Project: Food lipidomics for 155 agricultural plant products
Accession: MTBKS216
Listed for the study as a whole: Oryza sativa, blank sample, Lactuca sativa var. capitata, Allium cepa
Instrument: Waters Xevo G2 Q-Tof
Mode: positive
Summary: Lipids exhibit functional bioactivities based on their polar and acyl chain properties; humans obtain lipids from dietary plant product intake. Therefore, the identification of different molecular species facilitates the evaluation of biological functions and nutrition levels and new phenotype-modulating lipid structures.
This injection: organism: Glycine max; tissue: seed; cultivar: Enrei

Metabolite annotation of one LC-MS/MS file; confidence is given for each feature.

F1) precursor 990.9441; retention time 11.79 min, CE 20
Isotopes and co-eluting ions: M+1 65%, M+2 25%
240.220 3
265.249 12
577.521 28 C37H69O4+
578.509 9
578.540 11
578.654 4
593.900 6
605.486 3
605.545 100
606.552 48
607.470 4
607.558 5
633.542 3
633.580 4 C41H77O4+
661.610 4 C43H81O4+
689.646 92 C45H85O4+
690.649 35
691.662 96 C45H87O4+
692.643 22
692.676 21
693.681 4
717.651 11
717.685 15
718.672 7 C46H88NO4+
719.657 4 C46H87O5+
ID: Lipid: TG 60:1 (C63H120O6, [M+NH4]+). Sum composition; the individual chains are not resolved.

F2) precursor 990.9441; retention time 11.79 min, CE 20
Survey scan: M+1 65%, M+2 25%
265.257 3
577.522 28 C37H69O4+
578.521 16
605.552 100 C39H73O4+
606.551 32
607.559 12
661.611 3
689.641 94 C45H85O4+
690.625 10
690.656 51
691.659 98 C45H87O4+
692.670 56
693.662 11
717.674 23 C47H89O4+
718.680 10
719.676 7
ID: triacylglycerol; TG 60:1; C63H120O6; [M+NH4]+.

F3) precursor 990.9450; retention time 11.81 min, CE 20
402.807 3
577.504 15 C36H67NO4+•
577.521 45 C37H69O4+
578.328 4
578.528 28
605.452 4
605.509 20
605.552 100 C39H73O4+
606.560 40
607.562 8
633.583 5 C41H77O4+
661.504 4
689.558 11
689.642 77 C45H85O4+
690.645 38
690.694 5
691.620 20 C44H83O5+
691.655 94
692.651 48
692.706 5
693.688 5
697.687 4
717.667 42 C46H87NO4+•
718.684 11
719.683 8
720.921 10
961.337 4
990.935 61 precursor
ID: Ion formula C63H124NO6+; adduct and structure open. Likely class: Glycerolipids.

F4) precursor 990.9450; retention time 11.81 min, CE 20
125.126 7
265.260 6
267.255 5
267.272 3
577.520 50 C37H69O4+
578.526 19
605.482 3
605.554 91 C39H73O4+
606.558 53
607.574 5
618.810 8
661.612 4
689.620 29
689.647 70 C45H85O4+
690.634 24
690.661 29
691.656 100 C45H87O4+
692.426 4
692.635 15
692.667 32
693.675 9 C45H89O4+
717.674 44 C47H89O4+
718.680 13
718.707 5 C47H92NO3+
719.682 4
ID: Ion formula probably C63H124NO6+.

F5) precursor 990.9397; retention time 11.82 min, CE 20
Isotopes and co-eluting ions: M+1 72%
109.103 4
123.118 4
265.257 6
425.404 4
577.482 6
577.517 45 C37H69O4+
578.518 14 C36H68NO4+
578.544 11
605.547 92 C39H73O4+
606.547 40 C38H72NO4+
606.583 9 C39H76NO3+
607.559 7
689.644 99 C45H85O4+
689.992 7
690.647 53
691.586 20
691.657 100 C45H87O4+
692.664 61
693.652 5
693.687 7
717.661 51 C46H87NO4+•
717.691 27
718.689 17
719.676 4
990.943 64 precursor
ID: Ion formula C63H124NO6+; adduct and structure open. Likely class: Glycerolipids.

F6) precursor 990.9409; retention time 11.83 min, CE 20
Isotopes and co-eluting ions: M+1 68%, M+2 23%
135.118 5
265.264 4
313.267 4
577.523 92 C37H69O4+
578.529 30
579.519 4
605.526 26
605.551 100 C39H73O4+
606.549 41 C38H72NO4+
607.558 35
633.577 4
661.628 5
689.587 5
689.641 97 C45H85O4+
689.666 30
690.617 10
690.657 36
691.645 81
691.678 64
692.645 21
692.668 53
693.654 12
693.685 5
717.671 64 C47H89O4+
718.658 9
718.683 13
719.691 10 C47H91O4+
990.953 55 precursor
ID: Ion formula C63H124NO6+; adduct and structure open. Likely class: Glycerolipids.

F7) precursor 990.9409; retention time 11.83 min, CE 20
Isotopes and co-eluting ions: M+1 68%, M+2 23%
138.137 5
165.157 4
313.282 4
577.503 22 C36H67NO4+•
577.526 37
578.530 25
579.527 8
605.553 100 C39H73O4+
606.531 8
606.558 23
606.608 4
607.569 10 C39H75O4+
662.625 5
689.554 4
689.632 78 C44H83NO4+•
689.673 13
690.620 13 C44H82O5+•
690.651 25
690.683 5
691.653 100
692.622 7 C43H82NO5+
692.655 36
692.692 7 C45H90NO3+
693.666 27
717.674 68 C47H89O4+
718.677 30
719.677 6
990.946 52 precursor
ID: Ion formula C63H124NO6+; adduct and structure open. Likely class: Glycerolipids.

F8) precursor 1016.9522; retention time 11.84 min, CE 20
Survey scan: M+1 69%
265.252 7 C18H33O+
603.532 72 C39H71O4+
604.541 25 C39H72O4+•
605.544 7
631.594 4
632.560 3
717.670 100
718.660 17
718.682 44
719.684 16
1012.546 4
1016.956 27 precursor
ID: Lipid: TG 62:2 (C65H122O6, [M+NH4]+).

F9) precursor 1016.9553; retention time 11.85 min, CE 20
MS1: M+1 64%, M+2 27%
603.513 18
603.539 40
604.518 5
604.545 18
605.534 4
631.564 3
689.646 4
717.673 100 C47H89O4+
718.681 54
719.663 10
719.709 10
720.716 3
1016.966 21 precursor
ID: triacylglycerol; TG 62:2; C65H122O6; [M+NH4]+. Only the total of carbons and double bonds is known.

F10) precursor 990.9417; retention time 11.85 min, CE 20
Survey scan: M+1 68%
111.116 5 C8H15+
265.253 4
577.516 63 C37H69O4+
578.525 23
591.537 6 C38H71O4+
605.551 52 C39H73O4+
605.577 15
606.560 34
633.594 4
634.594 4
689.626 23
689.656 45
690.651 24
691.659 100 C45H87O4+
692.663 35
693.668 5
717.633 3
717.680 47 C47H89O4+
717.702 22
718.642 26
718.685 23
719.583 11
719.674 10
719.704 4
990.934 30 precursor
ID: Ion formula C63H124NO6+; adduct and structure open. Likely class: Glycerolipids.

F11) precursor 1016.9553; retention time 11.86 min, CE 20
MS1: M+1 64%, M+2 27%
109.099 4
265.249 3
603.537 56 C39H71O4+
604.536 27
631.572 5
717.676 100 C47H89O4+
718.656 19
718.693 37
719.679 5
1016.949 28 precursor
ID: Lipid: TG 62:2 (C65H122O6, [M+NH4]+).

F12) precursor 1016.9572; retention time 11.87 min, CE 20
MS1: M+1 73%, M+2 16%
603.533 74 C39H71O4+
604.538 35
605.538 8
631.550 9
717.674 100 C47H89O4+
718.680 54
718.949 3
719.689 9 C47H91O4+
1016.958 42 precursor
ID: Level 3: TG 62:2 | C65H122O6 | [M+NH4]+. Sum composition; the individual chains are not resolved.

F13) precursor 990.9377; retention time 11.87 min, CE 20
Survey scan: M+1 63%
247.252 4
265.243 4
265.263 11
267.263 7
577.517 90 C37H69O4+
578.521 33
579.520 7
580.526 7
605.541 54 C38H71NO4+•
605.568 25
606.530 44
606.561 16
633.569 4
689.566 6
689.643 65 C45H85O4+
690.614 13 C44H82O5+•
690.670 21
691.600 4
691.657 100 C45H87O4+
692.653 41 C44H86NO4+
692.678 18
693.655 7
717.679 66 C47H89O4+
718.661 11
718.701 15
976.934 3
ID: Ion formula C63H124NO6+; adduct and structure open. Likely class: Glycerolipids.

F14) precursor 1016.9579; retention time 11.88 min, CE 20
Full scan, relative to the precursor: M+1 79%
265.242 8
603.533 59 C39H71O4+
604.518 10
604.552 19 C35H74NO6+
605.553 4
717.670 100
718.682 54
719.688 11
1016.953 32 precursor
ID: triacylglycerol; TG 62:2; C65H122O6; [M+NH4]+.

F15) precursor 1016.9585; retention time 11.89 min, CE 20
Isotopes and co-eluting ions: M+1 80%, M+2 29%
603.529 75
604.521 10
604.552 8 C35H74NO6+
717.674 100 C47H89O4+
718.673 64 C46H88NO4+
719.678 14
1016.955 36 precursor
ID: Ion formula C65H126NO6+; adduct and structure open. Likely class: Glycerolipids.

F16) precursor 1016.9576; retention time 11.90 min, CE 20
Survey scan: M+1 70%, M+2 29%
265.250 9
603.513 18
603.536 54 C39H71O4+
604.538 24
605.549 6 C39H73O4+
717.674 100 C47H89O4+
718.607 9
718.678 45
719.685 12
740.823 8
1016.948 28 precursor
ID: Lipid: TG 62:2 (C65H122O6, [M+NH4]+).

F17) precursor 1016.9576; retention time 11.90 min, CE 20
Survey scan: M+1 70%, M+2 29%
603.534 58 C39H71O4+
604.541 30 C39H72O4+•
717.673 100 C47H89O4+
718.679 49
719.659 6 C46H87O5+
719.689 8 C47H91O4+
1016.957 36 precursor
ID: triacylglycerol; TG 62:2; C65H122O6; [M+NH4]+. Only the total of carbons and double bonds is known.

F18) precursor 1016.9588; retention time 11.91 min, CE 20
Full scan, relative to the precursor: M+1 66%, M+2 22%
603.534 61 C39H71O4+
604.537 26
605.538 8
646.939 4
717.611 4
717.672 100 C47H89O4+
718.659 27
718.700 23
719.645 6
719.678 11
719.710 4
1016.948 35 precursor
ID: Lipid: TG 62:2 (C65H122O6, [M+NH4]+).

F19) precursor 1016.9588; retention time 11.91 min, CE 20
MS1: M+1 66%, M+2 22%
109.100 3
265.252 5 C18H33O+
603.529 62
603.553 29 C36H75O6+
604.530 34 C38H70NO4+
715.658 4 C47H87O4+
717.651 42
717.677 100 C47H89O4+
718.684 50
719.660 8
719.687 21
1016.959 33 precursor
ID: Ion formula C65H126NO6+; adduct and structure open. Likely class: Glycerolipids.

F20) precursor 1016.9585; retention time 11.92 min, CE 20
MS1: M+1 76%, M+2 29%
125.139 3
265.254 10 C18H33O+
339.291 3
603.534 71 C39H71O4+
604.537 25
604.581 3
717.672 100 C47H89O4+
718.673 46
719.657 4 C46H87O5+
719.686 11
1016.972 18
ID: Ion formula C65H126NO6+; adduct and structure open. Likely class: Glycerolipids.

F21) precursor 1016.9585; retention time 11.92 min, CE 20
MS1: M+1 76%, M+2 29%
265.250 5
453.416 3
603.530 77
604.522 10
604.543 24 C39H72O4+•
717.674 100 C47H89O4+
718.673 43 C46H88NO4+
718.699 22
719.663 6
719.688 12 C47H91O4+
720.893 10
1000.895 3
1016.956 36 precursor
ID: Ion formula C65H126NO6+; adduct and structure open. Likely class: Glycerolipids.

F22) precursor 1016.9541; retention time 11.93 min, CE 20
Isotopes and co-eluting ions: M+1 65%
109.104 15
265.260 5
603.539 91 C39H71O4+
604.510 8
604.538 37
605.539 4
660.600 3
717.655 51
717.680 100 C47H89O4+
718.678 62
719.676 15
719.701 7
720.716 3
1002.925 3
1016.956 48 precursor
ID: Lipid: TG 62:2 (C65H122O6, [M+NH4]+). Only the total of carbons and double bonds is known.
